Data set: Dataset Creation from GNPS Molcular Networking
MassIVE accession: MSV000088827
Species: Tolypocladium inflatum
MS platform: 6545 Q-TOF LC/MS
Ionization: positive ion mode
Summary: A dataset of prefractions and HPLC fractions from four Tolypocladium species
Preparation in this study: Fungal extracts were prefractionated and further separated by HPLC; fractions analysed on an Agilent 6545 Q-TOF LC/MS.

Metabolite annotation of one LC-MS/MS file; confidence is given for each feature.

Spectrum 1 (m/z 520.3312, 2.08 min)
abundant (>30%):
89.0603 [C4H9O2+] 133.0863 [C6H13O3+] 177.1135 [C11H15NO+•] 503.3089
less abundant (5-30%):
131.0702 [C6H11O3+] 179.1233 265.1661 297.1554 340.8673 429.0649 505.3145
low abundance (<5%):
89.0879 503.7573
-> Ion formula C22H50NO12+; adduct and structure open. Likely class: Organooxygen compounds. Estimated probability 0.98.

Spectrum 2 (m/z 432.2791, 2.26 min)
abundant (>30%):
87.0437 [C4H7O2+] 89.0601 [C4H9O2+]
less abundant (5-30%):
227.8101 263.1428 346.7376
-> Ion formula C18H42NO10+; adduct and structure open. Estimated probability 0.91.

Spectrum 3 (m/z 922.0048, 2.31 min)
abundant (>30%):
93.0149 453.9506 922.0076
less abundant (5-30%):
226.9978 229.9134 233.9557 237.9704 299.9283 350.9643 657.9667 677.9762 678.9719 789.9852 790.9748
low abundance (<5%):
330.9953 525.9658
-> No annotation.

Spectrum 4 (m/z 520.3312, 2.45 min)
abundant (>30%):
89.0593 [C4H9O2+] 133.0860 [C6H13O3+] 177.1131 504.3035 [C21H46NO12+ (CH4 lost)]
less abundant (5-30%):
178.1128 454.7989 503.1688
-> Ion formula C22H50NO12+; adduct and structure open. Likely class: Organooxygen compounds. Estimated probability 0.98.

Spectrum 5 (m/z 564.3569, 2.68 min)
abundant (>30%):
133.0854 [C6H13O3+]
less abundant (5-30%):
88.0447 89.0590 [C4H9O2+] 177.1110 [C8H17O4+] 178.1151 179.1241 222.1398 265.1637 [C12H25O6+] 547.3318 [C24H51O13+ (NH3 lost)] 548.3381
low abundance (<5%):
175.0962 [C8H15O4+]
-> [M+NH4]+ of C24H50O13. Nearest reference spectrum dodecaethylene glycol, OCCOCCOCCOCCOCCOCCOCCOCCOCCOCCOCCOCCO; the fit is partial, so an isomer is as likely. Compound class: Organooxygen compounds.

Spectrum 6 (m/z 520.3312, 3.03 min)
abundant (>30%):
89.0594 [C4H9O2+] 133.0855 [C6H13O3+] 177.1137 [C11H15NO+•] 221.1377 [C10H21O5+] 503.3064 [C22H47O12+ (NH3 lost)]
less abundant (5-30%):
283.1741 [C12H27O7+] 347.1397 452.8040
low abundance (<5%):
456.4974
-> Ion formula C22H50NO12+; adduct and structure open. Likely class: Organooxygen compounds. Estimated probability 1.00.

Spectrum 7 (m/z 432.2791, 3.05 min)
abundant (>30%):
89.0590 [C4H9O2+] 91.0755 [C4H11O2+] 133.0837 415.2531 [C18H39O10+ (NH3 lost)] 416.2510 [C17H38NO10+ (CH4 lost)]
less abundant (5-30%):
175.0945 177.1098 243.2049
low abundance (<5%):
386.7513
-> Ion formula C18H42NO10+; adduct and structure open. Likely class: Organooxygen compounds. Estimated probability 1.00.

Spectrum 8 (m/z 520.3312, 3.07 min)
abundant (>30%):
89.0588 [C4H9O2+ (piece *CCOCCO)]
less abundant (5-30%):
69.0700 [C5H9+] 133.0865 [C6H13O3+ (piece *CCOCCOCCO)] 177.1097 178.1147 221.1364 288.1901 451.8407 459.2842 503.3011 504.3005 [C21H46NO12+ (CH4 lost)] 520.3303 [precursor]
low abundance (<5%):
415.2639 433.7857 460.2874 504.2371
-> Best structure, with high confidence: undecaethylene glycol, OCCOCCOCCOCCOCCOCCOCCOCCOCCOCCOCCO (C22H46O12, [M+NH4]+). Estimated probability 0.99.
Chance of each structure for C22H46O12 [M+NH4]+: undecaethylene glycol, OCCOCCOCCOCCOCCOCCOCCOCCOCCOCCOCCO 99% | none of these 1%

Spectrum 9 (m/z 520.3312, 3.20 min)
abundant (>30%):
89.0595 [C4H9O2+] 133.0849 [C6H13O3+] 177.1120 [C8H17O4+]
less abundant (5-30%):
86.0605 140.0652 221.1359 363.1023 398.2474 406.1542 415.2498 431.9713 503.3087 [C22H47O12+ (NH3 lost)] 520.3290 [precursor]
low abundance (<5%):
504.3017 [C21H46NO12+ (CH4 lost)]
-> Ion formula C22H50NO12+; adduct and structure open. Likely class: Organooxygen compounds. Estimated probability 1.00.

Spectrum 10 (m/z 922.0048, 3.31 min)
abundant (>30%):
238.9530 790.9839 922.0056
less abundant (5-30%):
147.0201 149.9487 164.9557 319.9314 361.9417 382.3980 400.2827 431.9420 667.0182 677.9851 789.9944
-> Unknown.

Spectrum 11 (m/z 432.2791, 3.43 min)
abundant (>30%):
89.0590 [C4H9O2+] 133.0874
less abundant (5-30%):
138.1210 155.0695 [C8H11O3+] 177.1156 [C11H15NO+•] 218.9089 370.0495 388.8380 416.2538
low abundance (<5%):
327.1689
-> Ion formula C18H42NO10+; adduct and structure open. Likely class: Organooxygen compounds. Estimated probability 0.98.

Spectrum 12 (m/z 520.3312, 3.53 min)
abundant (>30%):
89.0602 [C4H9O2+ (piece *CCOCCO)] 133.0858 [C6H13O3+ (piece *CCOCCOCCO)]
less abundant (5-30%):
177.1102 452.1367 503.3021
low abundance (<5%):
89.0852 222.1448 382.3899 407.0956 426.2481
-> Best structure, with high confidence: undecaethylene glycol, OCCOCCOCCOCCOCCOCCOCCOCCOCCOCCOCCO (C22H46O12, [M+NH4]+). Likely class: Organooxygen compounds. Estimated probability 0.94.
Chance of each structure for C22H46O12 [M+NH4]+: undecaethylene glycol, OCCOCCOCCOCCOCCOCCOCCOCCOCCOCCOCCO 94% | none of these 6%

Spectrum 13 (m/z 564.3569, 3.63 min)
abundant (>30%):
89.0588 [C4H9O2+ (piece *CCOCCO)]
less abundant (5-30%):
133.0853 [C6H13O3+ (piece *CCOCCOCCO)] 177.1097 189.1234 323.0960 547.3363
-> Best structure, with high confidence: dodecaethylene glycol, OCCOCCOCCOCCOCCOCCOCCOCCOCCOCCOCCOCCO (C24H50O13, [M+NH4]+). Likely class: Organooxygen compounds. Estimated probability 0.94.
Chance of each structure for C24H50O13 [M+NH4]+: dodecaethylene glycol, OCCOCCOCCOCCOCCOCCOCCOCCOCCOCCOCCOCCO 94% | none of these 6%

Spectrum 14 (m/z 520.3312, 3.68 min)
abundant (>30%):
89.0592 [C4H9O2+ (piece *CCOCCO)] 133.0848 [C6H13O3+ (piece *CCOCCOCCO)] 177.1103 503.3050 [C22H47O12+ (NH3 lost)]
less abundant (5-30%):
299.0056 341.0175 434.8000 459.2786 [C20H43O11+ (piece *OCCOCCOCCOCCOCCOCCOCCOCCOCCOCCO)] 505.1047
low abundance (<5%):
438.1440
-> Best structure, with high confidence: undecaethylene glycol, OCCOCCOCCOCCOCCOCCOCCOCCOCCOCCOCCO (C22H46O12, [M+NH4]+). Likely class: Organooxygen compounds. Estimated probability 0.91.
Chance of each structure for C22H46O12 [M+NH4]+: undecaethylene glycol, OCCOCCOCCOCCOCCOCCOCCOCCOCCOCCOCCO 91% | none of these 9%

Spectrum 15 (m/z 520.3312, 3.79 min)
abundant (>30%):
89.0592 [C4H9O2+ (piece *CCOCCO)] 133.0861 [C6H13O3+ (piece *CCOCCOCCO)]
less abundant (5-30%):
113.0603 [C6H9O2+] 221.1412 [C13H19NO2+•] 251.0113 371.2263 [C16H35O9+ (piece *OCCOCCOCCOCCOCCOCCOCCOCCO)] 387.0725 438.0386 474.8238 503.2993 504.2995 [C21H46NO12+ (CH4 lost)]
low abundance (<5%):
376.1503 415.2498 505.3033
-> Best structure, with high confidence: undecaethylene glycol, OCCOCCOCCOCCOCCOCCOCCOCCOCCOCCOCCO (C22H46O12, [M+NH4]+). Likely class: Organooxygen compounds. Estimated probability 0.91.
Chance of each structure for C22H46O12 [M+NH4]+: undecaethylene glycol, OCCOCCOCCOCCOCCOCCOCCOCCOCCOCCOCCO 91% | none of these 9%

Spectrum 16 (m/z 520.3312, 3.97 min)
abundant (>30%):
89.0592 [C4H9O2+ (piece *CCOCCO)] 133.0866 [C6H13O3+ (piece *CCOCCOCCO)]
less abundant (5-30%):
73.0652 [C4H9O+] 177.1111 [C8H17O4+ (piece *CCOCCOCCOCCO)] 179.1317 201.1112 [C10H17O4+] 390.0404 421.0935 503.3018
-> Best structure, with high confidence: undecaethylene glycol, OCCOCCOCCOCCOCCOCCOCCOCCOCCOCCOCCO (C22H46O12, [M+NH4]+). Likely class: Organooxygen compounds. Estimated probability 0.92.
Chance of each structure for C22H46O12 [M+NH4]+: undecaethylene glycol, OCCOCCOCCOCCOCCOCCOCCOCCOCCOCCOCCO 92% | none of these 8%

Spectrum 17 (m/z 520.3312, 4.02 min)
abundant (>30%):
89.0599 [C4H9O2+ (piece *CCOCCO)] 133.0851 [C6H13O3+ (piece *CCOCCOCCO)] 503.3027 [C22H47O12+ (NH3 lost)]
less abundant (5-30%):
265.1605 307.2001 335.2574 384.7299 438.1388 485.2926 [C22H45O11+ (H2O + NH3 lost)] 504.3149 505.3125
low abundance (<5%):
177.1143 379.1825
-> Best structure, with high confidence: undecaethylene glycol, OCCOCCOCCOCCOCCOCCOCCOCCOCCOCCOCCO (C22H46O12, [M+NH4]+). Likely class: Organooxygen compounds. Estimated probability 0.90.
Chance of each structure for C22H46O12 [M+NH4]+: undecaethylene glycol, OCCOCCOCCOCCOCCOCCOCCOCCOCCOCCOCCO 90% | none of these 10%

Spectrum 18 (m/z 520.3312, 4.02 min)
abundant (>30%):
89.0590 [C4H9O2+] 133.0866 [C6H13O3+] 134.0881
less abundant (5-30%):
69.0697 [C5H9+] 90.0621 210.0746 [C10H12NO4+] 337.1113 347.0284 351.7041
-> Ion formula C22H50NO12+; adduct and structure open. Likely class: Organooxygen compounds. Estimated probability 1.00.

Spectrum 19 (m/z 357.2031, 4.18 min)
abundant (>30%):
89.0589 357.2037 [precursor]
less abundant (5-30%):
165.1274 [C11H17O+] 193.1933 235.1323 [C14H19O3+] 261.1472 263.1729 267.8040 298.3061 317.0539 342.8353
-> Ion formula C20H30NaO4+; adduct and structure open. This ion alone may not settle the call. Estimated probability 0.94.

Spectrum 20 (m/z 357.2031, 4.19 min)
abundant (>30%):
72.0811 83.0118 [C4H3O2+] 107.0496 [C7H7O+] 165.0666 183.1163 [C14H15+] 200.1168 [C12H17NaO+•] 249.0877
less abundant (5-30%):
135.1274 162.0664 [C10H10O2+•] 206.1048 211.0423 232.8678
low abundance (<5%):
209.1012
-> Ion formula C20H30NaO4+; adduct and structure open. This ion alone may not settle the call. Estimated probability 0.93.

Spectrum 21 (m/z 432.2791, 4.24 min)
abundant (>30%):
89.0606 [C4H9O2+] 133.0860 [C6H13O3+]
less abundant (5-30%):
134.0885 177.1153 [C11H15NO+•] 225.1051 371.2273 [C16H35O9+ (C2H7NO lost)] 380.9080 389.1614 391.1442 415.2500
low abundance (<5%):
287.0818 311.1776 335.1239
-> Ion formula C18H42NO10+; adduct and structure open. Likely class: Organooxygen compounds. Estimated probability 0.91.

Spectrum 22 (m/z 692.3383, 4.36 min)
abundant (>30%):
692.3365 [precursor]
less abundant (5-30%):
271.1137 276.1451 [C12H22NO6+] 558.2745 613.3435 660.3129 [C39H44F2NO6+ (CH4O lost)] 674.3259 [C40H46F2NO6+ (H2O lost)] 675.3276 678.3743
low abundance (<5%):
89.0617 177.1143 404.0878 [C23H16O7+•] 676.3304
-> Ion C40H48F2NO7+; neutral C40H47F2NO7, RDBE 17; structure open.

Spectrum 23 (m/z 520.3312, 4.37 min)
abundant (>30%):
89.0593 [C4H9O2+ (piece *CCOCCO)] 133.0857 [C6H13O3+ (piece *CCOCCOCCO)]
less abundant (5-30%):
177.1079 293.1830 356.9902 361.2054 459.2766 [C20H43O11+ (piece *OCCOCCOCCOCCOCCOCCOCCOCCOCCOCCO)] 503.3041 [C22H47O12+ (NH3 lost)]
low abundance (<5%):
233.1224 504.8611 520.3368 [precursor]
-> Best structure, with high confidence: undecaethylene glycol, OCCOCCOCCOCCOCCOCCOCCOCCOCCOCCOCCO (C22H46O12, [M+NH4]+). Likely class: Organooxygen compounds. Estimated probability 0.92.
Chance of each structure for C22H46O12 [M+NH4]+: undecaethylene glycol, OCCOCCOCCOCCOCCOCCOCCOCCOCCOCCOCCO 92% | none of these 8%

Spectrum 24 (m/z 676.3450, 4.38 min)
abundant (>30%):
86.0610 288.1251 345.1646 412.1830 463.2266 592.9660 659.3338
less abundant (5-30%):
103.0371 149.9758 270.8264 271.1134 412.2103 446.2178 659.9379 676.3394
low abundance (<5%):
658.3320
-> No annotation.

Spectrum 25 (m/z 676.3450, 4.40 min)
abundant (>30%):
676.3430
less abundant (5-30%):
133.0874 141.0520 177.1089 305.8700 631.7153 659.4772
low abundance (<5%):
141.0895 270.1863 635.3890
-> Unassigned.
